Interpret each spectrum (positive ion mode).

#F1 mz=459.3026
347.177, 100 C20H28O3P+ (loss of C8H16) / 291.114, 66 C16H20O3P+ (loss of C12H24) / 235.052, 55 C12H12O3P+ / 403.239, 17 C24H36O3P+ (loss of C4H8) / 57.070, 17 C4H9+ / 348.181, 14 / 292.116, 5 / 291.085, 4 / 222.253, 3 / 420.753, 3 / 128.852, 3
Annotation?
Ion C28H44O3P+, likely [M+H]+ of C28H43O3P; structure open. Likely class: Benzene and substituted derivatives. Estimated probability 0.90. RT = 9.1 min.
Possible structures for C28H43O3P [M+H]+ (probability): bis(2,4-ditert-butylphenyl) hydrogen phosphite, CC(C)(C)c1ccc(OP(O)Oc2ccc(C(C)(C)C)cc2C(C)(C)C)c(C(C)(C)C)c1, p=49%; bis(3,5-ditert-butylphenyl) hydrogen phosphite, CC(C)(C)c1cc(OP(O)Oc2cc(C(C)(C)C)cc(C(C)(C)C)c2)cc(C(C)(C)C)c1, p=3%; bis(3,4-ditert-butylphenyl) hydrogen phosphite, CC(C)(C)c1ccc(OP(O)Oc2ccc(C(C)(C)C)c(C(C)(C)C)c2)cc1C(C)(C)C, p=3%; something else, p=45%

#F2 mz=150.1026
150.102, 100 precursor / 110.084, 27 / 109.076, 26 C6H9N2+ (loss of C2H3N) / 134.071, 17 C7H8N3+ (loss of CH4) / 133.076, 14 C8H9N2+ (loss of NH3) / 68.050, 13 C4H6N+ (loss of C4H6N2) / 123.091, 11 C7H11N2+ (loss of HCN) / 110.060, 5 / 93.045, 4 C5H5N2+ (loss of C3H7N) / 82.065, 3 C5H8N+ (loss of C3H4N2) / 83.060, 3 C4H7N2+ (loss of C4H5N) / 108.904, 3 / 108.081, 3 C7H10N+ (loss of CH2N2) / 128.867, 3 / 99.855, 2 / 111.883, 2 / 67.029, 2 C3H3N2+ (loss of C5H9N) / 69.045, 2 C3H5N2+ (loss of C5H7N) / 107.074, 2 / 62.023, 2
What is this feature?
The ion is C8H12N3+. Estimated probability 1.00. RT = 9.1 min

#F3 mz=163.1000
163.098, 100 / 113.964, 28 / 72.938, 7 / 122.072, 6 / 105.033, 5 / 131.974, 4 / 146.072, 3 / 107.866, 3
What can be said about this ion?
No confident match or formula. RT = 9.5 min

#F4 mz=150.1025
150.102, 100 precursor / 109.076, 25 C6H9N2+ (loss of C2H3N) / 110.084, 25 / 134.071, 7 C7H8N3+ (loss of CH4) / 133.076, 5 C8H9N2+ (loss of NH3) / 123.091, 4 C7H11N2+ (loss of HCN) / 107.861, 4 / 108.123, 4
Best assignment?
The ion is C8H12N3+. Estimated probability 1.00. RT = 10.6 min

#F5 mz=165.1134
165.114, 100 precursor / 124.087, 82 C6H10N3+ (loss of C2H3N) / 148.087, 76 C8H10N3+ (loss of NH3) / 115.964, 68 / 83.060, 59 C4H7N2+ (loss of C4H6N2) / 125.082, 28 C5H9N4+ (loss of C3H4) / 107.061, 23 C6H7N2+ (loss of C2H6N2) / 116.972, 15 / 133.975, 8 / 149.083, 7 C7H9N4+ (loss of CH4) / 123.092, 6 C7H11N2+ (loss of CH2N2) / 125.072, 5 / 59.061, 4 C2H7N2+ (loss of C6H6N2) / 104.990, 4 / 134.124, 4 / 98.004, 4 / 66.034, 3 C4H4N+ (loss of C4H9N3) / 140.038, 3 / 80.917, 3 / 96.077, 3
Which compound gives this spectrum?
The ion is C8H13N4+. Estimated probability 1.00. RT = 10.5 min

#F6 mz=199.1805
74.097, 100 C4H12N+ (loss of C7H11NO) / 117.960, 40 / 199.180, 37 precursor / 100.076, 25 C5H10NO+ (loss of C6H13N) / 91.054, 9 C7H7+ (loss of C4H16N2O) / 135.970, 9 / 158.154, 7 C9H20NO+ (loss of C2H3N) / 90.977, 7 / 92.057, 5 / 112.975, 4 / 83.086, 4 C6H11+ (loss of C5H12N2O) / 82.874, 4 / 61.039, 3 / 122.899, 3
What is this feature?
Ion C11H23N2O+, likely [M+H]+ of C11H22N2O; structure open. Likely class: Organic carbonic acids and derivatives. Estimated probability 0.94. RT = 9.0 min.
Possible structures for C11H22N2O [M+H]+ (probability): 3-cyclohexyl-1,1-diethylurea, CCN(CC)C(=O)NC1CCCCC1, p=38%; something else, p=62%

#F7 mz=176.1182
176.118, 100 precursor / 136.087, 13 C7H10N3+ (loss of C3H4) / 135.091, 7 C8H11N2+ (loss of C2H3N) / 148.113, 4 / 136.099, 4 C8H12N2+• / 134.071, 4 C7H8N3+ (loss of C3H6) / 159.092, 4 C10H11N2+ (loss of NH3) / 158.071, 2 / 154.098, 2 / 148.087, 2 C8H10N3+ (loss of C2H4) / 89.059, 2 / 134.096, 2 C9H12N+ (loss of CH2N2) / 94.065, 2 C6H8N+ (loss of C4H6N2) / 133.076, 2 C8H9N2+ (loss of C2H5N) / 159.066, 2 / 135.056, 2 / 149.107, 2 C9H13N2+ (loss of HCN) / 161.095, 2 C9H11N3+• / 119.086, 1 C9H11+ (loss of CH3N3) / 107.060, 1 C6H7N2+ (loss of C4H7N) / 95.060, 1 C5H7N2+ (loss of C5H7N) / 118.065, 1 C8H8N+ (loss of C2H6N2) / 145.895, 1 / 159.105, 1 / 102.138, 1 / 93.044, 1 C5H5N2+ (loss of C5H9N)
What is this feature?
The ion is C10H14N3+. Estimated probability 0.99. RT = 11.7 min

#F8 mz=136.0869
136.087, 100 precursor / 109.076, 43 C6H9N2+ (loss of HCN) / 94.900, 15 / 95.060, 14 C5H7N2+ (loss of C2H3N) / 96.068, 3 / 94.065, 3 C6H8N+ (loss of CH2N2) / 111.968, 3 / 91.054, 3 / 93.070, 3 / 126.150, 3 / 119.060, 3 C7H7N2+ (loss of NH3) / 101.897, 2 / 53.039, 2 C4H5+ (loss of C3H5N3) / 95.086, 2
Identity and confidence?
The ion is C7H10N3+. Estimated probability 1.00. RT = 8.8 min

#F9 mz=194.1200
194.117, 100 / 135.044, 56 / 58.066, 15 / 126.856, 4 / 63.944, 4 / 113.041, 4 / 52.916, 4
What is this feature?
Unassigned. RT = 10.0 min

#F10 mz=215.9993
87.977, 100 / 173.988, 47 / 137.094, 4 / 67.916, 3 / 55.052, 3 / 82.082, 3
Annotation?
Not annotated. RT = 10.3 min

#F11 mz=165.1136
165.114, 100 precursor / 124.087, 82 C6H10N3+ (loss of C2H3N) / 115.964, 72 / 148.087, 54 C8H10N3+ (loss of NH3) / 83.061, 54 C4H7N2+ (loss of C4H6N2) / 107.060, 27 C6H7N2+ (loss of C2H6N2) / 116.972, 24 / 125.082, 18 C5H9N4+ (loss of C3H4) / 66.034, 5 C4H4N+ (loss of C4H9N3) / 149.082, 4 C7H9N4+ (loss of CH4) / 125.071, 4
What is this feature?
The ion is C8H13N4+. Estimated probability 1.00. RT = 10.0 min

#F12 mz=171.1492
89.071, 100 C3H9N2O+ (loss of C6H10) / 171.149, 89 precursor / 72.045, 68 C3H6NO+ (loss of C6H13N) / 100.112, 31 C6H14N+ (loss of C3H5NO) / 116.972, 12 / 139.988, 9 / 83.085, 8 C6H11+ (loss of C3H8N2O) / 136.835, 6 / 59.008, 5
Which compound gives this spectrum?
Ion C9H19N2O+, likely [M+H]+ of C9H18N2O; structure open. Estimated probability 0.91. RT = 9.9 min

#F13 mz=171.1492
171.149, 100 precursor / 89.071, 88 C3H9N2O+ (loss of C6H10) / 100.112, 81 C6H14N+ (loss of C3H5NO) / 72.045, 64 C3H6NO+ (loss of C6H13N) / 83.085, 13 C6H11+ (loss of C3H8N2O) / 128.144, 11 C8H18N+ (loss of HNCO) / 87.977, 9 / 90.984, 8 / 86.992, 7 / 116.972, 7 / 68.962, 7 / 87.914, 6
What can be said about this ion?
Ion C9H19N2O+, likely [M+H]+ of C9H18N2O; structure open. Estimated probability 0.91. RT = 10.9 min

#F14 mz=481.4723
226.217, 100 C14H28NO+ / 282.279, 96 C18H36NO+ (loss of C12H25NO) / 225.233, 26 C14H29N2+ / 243.243, 22 C14H31N2O+ / 281.295, 18 C18H37N2+ / 299.306, 9 C18H39N2O+ (loss of C12H22O) / 254.248, 6 C16H32NO+ / 198.185, 5 C12H24NO+ / 283.283, 4 / 262.786, 4 / 263.728, 4 / 121.065, 4
Identity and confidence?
Ion C30H61N2O2+, likely [M+H]+ of C30H60N2O2; structure open. Estimated probability 0.97. RT = 9.7 min.
Possible structures for C30H60N2O2 [M+H]+ (probability): CCCCCCCCCCCCCCCC(=O)NCCNC(=O)CCCCCCCCCCC (in silico), p=18%; something else, p=82%

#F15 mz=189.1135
189.114, 100 precursor / 148.087, 20 C8H10N3+ (loss of C2H3N) / 172.087, 18 C10H10N3+ (loss of NH3) / 107.060, 7 C6H7N2+ (loss of C4H6N2) / 149.023, 6 / 149.070, 5 / 131.027, 4
Annotation?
The ion is C10H13N4+. Estimated probability 1.00. RT = 8.6 min

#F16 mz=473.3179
361.193, 100 C21H30O3P+ (loss of C8H16) / 305.130, 45 C17H22O3P+ (loss of C12H24) / 249.068, 29 C13H14O3P+ / 417.255, 28 C25H38O3P+ (loss of C4H8) / 362.196, 10 / 57.070, 8 C4H9+ / 473.320, 5 precursor / 418.259, 4 / 306.133, 4
Which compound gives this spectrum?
Ion C29H46O3P+, likely [M+H]+ of C29H45O3P; structure open. Likely class: Benzene and substituted derivatives. Estimated probability 0.94. RT = 9.0 min.
Possible structures for C29H45O3P [M+H]+ (probability): CC(C)(C)c1ccc(OP(C)(=O)Oc2ccc(C(C)(C)C)cc2C(C)(C)C)c(C(C)(C)C)c1, p=25%; bis(2,4-ditert-butylphenyl) methyl phosphite, COP(Oc1ccc(C(C)(C)C)cc1C(C)(C)C)Oc1ccc(C(C)(C)C)cc1C(C)(C)C, p=14%; Cc1cc(C(C)(C)C)c(OP(O)Oc2ccc(C(C)(C)C)cc2C(C)(C)C)c(C(C)(C)C)c1, p=11%; something else, p=50%

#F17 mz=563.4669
209.117, 100 C12H17O3+ / 237.112, 72 C13H17O4+ / 153.055, 12 C8H9O3+ / 293.173, 6 / 238.116, 5 / 181.049, 4 C9H9O4+ / 191.106, 4 C12H15O2+ / 219.102, 4 / 210.121, 4 / 111.044, 4 / 57.070, 3 / 85.871, 3 / 134.128, 3 / 57.003, 2 / 67.893, 2 / 63.927, 2
Annotation?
The ion is C35H63O5+. Estimated probability 0.98. RT = 10.3 min

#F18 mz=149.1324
149.133, 100 precursor / 93.070, 57 C7H9+ (loss of C4H8) / 107.086, 54 C8H11+ (loss of C3H6) / 81.070, 28 C6H9+ (loss of C5H8) / 121.101, 28 C9H13+ (loss of C2H4) / 79.054, 16 C6H7+ (loss of C5H10) / 67.055, 10 C5H7+ (loss of C6H10) / 69.070, 9 C5H9+ (loss of C6H8) / 121.028, 7 / 91.054, 6 C7H7+ (loss of C4H10) / 95.085, 5 C7H11+ (loss of C4H6) / 110.084, 3 / 109.076, 3 / 67.935, 3 / 105.070, 2 / 55.055, 2 / 83.085, 2 / 108.056, 2 / 128.952, 2 / 73.901, 2 / 140.952, 1 / 108.063, 1 / 53.039, 1 / 82.111, 1 / 124.993, 1 / 147.131, 1
Which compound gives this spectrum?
The ion is C11H17+. Estimated probability 1.00. RT = 8.3 min

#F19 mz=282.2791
282.279, 100 precursor / 240.269, 45 C16H34N+ (loss of C2H2O) / 69.070, 35 C5H9+ / 83.086, 34 C6H11+ (loss of C12H25NO) / 231.900, 29 / 97.101, 27 C7H13+ (loss of C11H23NO) / 208.884, 18 / 60.045, 18 C2H6NO+ / 57.070, 18 C4H9+ / 241.885, 16 / 213.889, 16 / 236.881, 15 / 55.055, 15 C4H7+ / 71.086, 13 C5H11+ / 259.896, 12 / 85.101, 12 C6H13+ (loss of C12H23NO) / 111.117, 11 C8H15+ (loss of C10H21NO) / 218.869, 11 / 235.882, 10 / 276.855, 7 / 213.942, 6 / 190.873, 6 / 86.097, 5 C5H12N+ (loss of C13H24O) / 90.977, 5 / 249.909, 4 / 206.869, 4 / 241.273, 4 / 207.887, 3 / 89.059, 3 / 64.978, 3 / 191.212, 3 / 78.929, 3 / 59.931, 3 / 133.994, 2 / 50.037, 2
What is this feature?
The ion is C18H36NO+. Estimated probability 1.00. RT = 11.8 min.
Possible structures (probability): CCCCCCC=CCCCCCCCCNC(C)=O as [M+H]+ (in silico), p=9%; N-[(2S,3R)-3-hydroxyhexadecan-2-yl]acetamide, CCCCCCCCCCCCCC(O)C(C)NC(C)=O as [M+H-H2O]+, p=3%; something else, p=88%

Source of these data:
Organism or sample type: Mus musculus
Acquired on: Q Exactive
Preparation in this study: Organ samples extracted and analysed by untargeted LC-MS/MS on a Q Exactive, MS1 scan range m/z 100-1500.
Sample metadata: sex: female; material: spleen
Title: ABX 3D Mouse Plates 22-28
Tags: 3DMouse
Repository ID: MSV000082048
